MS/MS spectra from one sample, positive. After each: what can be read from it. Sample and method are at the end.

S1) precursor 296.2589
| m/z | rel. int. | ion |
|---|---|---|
| 59.0499 | 31 | C3H7O+ |
| 67.0548 | 28 | C5H7+ |
| 69.0705 | 26 | C5H9+ |
| 80.9484 | 17 |  |
| 81.0705 | 40 | C6H9+ |
| 87.0447 | 37 | C4H7O2+ |
| 93.0705 | 42 | C7H9+ |
| 95.0861 | 48 | C7H11+ |
| 101.0601 | 25 | C5H9O2+ loss of C13H25N |
| 107.0859 | 45 | C8H11+ loss of C10H23NO2 |
| 109.1015 | 24 | C8H13+ loss of C10H21NO2 |
| 113.0604 | 28 | C6H9O2+ loss of C12H25N |
| 116.0530 | 18 |  |
| 119.0858 | 20 | C9H11+ loss of C9H23NO2 |
| 121.1017 | 46 | C9H13+ loss of C9H21NO2 |
| 131.0852 | 16 | C10H11+ loss of C8H23NO2 |
| 135.0808 | 35 | C9H11O+ loss of C9H23NO |
| 135.1171 | 28 | C10H15+ loss of C8H19NO2 |
| 137.0963 | 19 | C9H13O+ loss of C9H21NO |
| 145.1015 | 15 | C11H13+ loss of C7H21NO2 |
| 149.0961 | 42 | C10H13O+ loss of C8H21NO |
| 153.0910 | 24 | C9H13O2+ loss of C9H21N |
| 167.1067 | 32 | C10H15O2+ loss of C8H19N |
| 219.2104 | 35 | C16H27+ loss of C2H7NO2 |
| 243.2116 | 47 | C18H27+ loss of 2 H2O + NH3 |
| 261.2214 | 46 | C18H29O+ loss of H2O + NH3 |
| 279.2322 | 100 | C18H31O2+ loss of NH3 |
| 296.2582 | 18 | precursor |
Annotation?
Composition C18H34NO2+; not identified further. Estimated probability 0.96. RT 30.9 min.

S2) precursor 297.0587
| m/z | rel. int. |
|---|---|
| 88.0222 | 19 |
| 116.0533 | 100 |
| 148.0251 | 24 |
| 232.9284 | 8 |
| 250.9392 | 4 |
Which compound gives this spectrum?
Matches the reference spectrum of Disulfiram. Formula C10H20N2S4, ion [M+H]+, structure CCN(CC)C(=S)SSC(=S)N(CC)CC. No standard was run, so an isomer is possible. Belongs to Organonitrogen compounds. RT 30.9 min.

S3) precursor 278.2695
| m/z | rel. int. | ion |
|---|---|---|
| 57.0707 | 16 | C4H9+ |
| 71.0862 | 13 | C5H11+ |
| 80.9486 | 6 |  |
| 85.1019 | 15 | C6H13+ loss of C9H23NO3 |
| 89.0603 | 48 |  |
| 107.0708 | 100 | C4H11O3+ loss of C11H25N |
| 213.9227 | 25 |  |
| 231.9337 | 7 |  |
| 236.9399 | 7 |  |
| 261.2433 | 22 | C15H33O3+ loss of NH3 |
Annotation?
Ion C15H36NO3+, likely [M+NH4]+ of C15H32O3; structure open. Likely class: Organooxygen compounds. Estimated probability 0.93. RT 30.9 min.
Ranked candidates for C15H32O3 [M+NH4]+: 2-(2-undecoxyethoxy)ethanol, CCCCCCCCCCCOCCOCCO, p=40%; 2-[2-(9-methyldecoxy)ethoxy]ethanol, CC(C)CCCCCCCCOCCOCCO, p=5%; other, p=55%

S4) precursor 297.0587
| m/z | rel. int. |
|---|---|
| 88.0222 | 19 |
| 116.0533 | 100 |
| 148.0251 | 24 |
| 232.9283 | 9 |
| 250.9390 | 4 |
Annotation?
Putatively Disulfiram (C10H20N2S4, [M+H]+): CCN(CC)C(=S)SSC(=S)N(CC)CC. RT 31.0 min.

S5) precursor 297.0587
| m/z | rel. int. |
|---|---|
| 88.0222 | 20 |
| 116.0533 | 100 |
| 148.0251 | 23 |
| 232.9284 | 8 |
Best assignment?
Putatively Disulfiram (C10H20N2S4, [M+H]+): CCN(CC)C(=S)SSC(=S)N(CC)CC. Belongs to Organonitrogen compounds. RT 31.1 min.

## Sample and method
Species: Piper nigrum
Acquired on: Q Exactive
Material: leaf
Title: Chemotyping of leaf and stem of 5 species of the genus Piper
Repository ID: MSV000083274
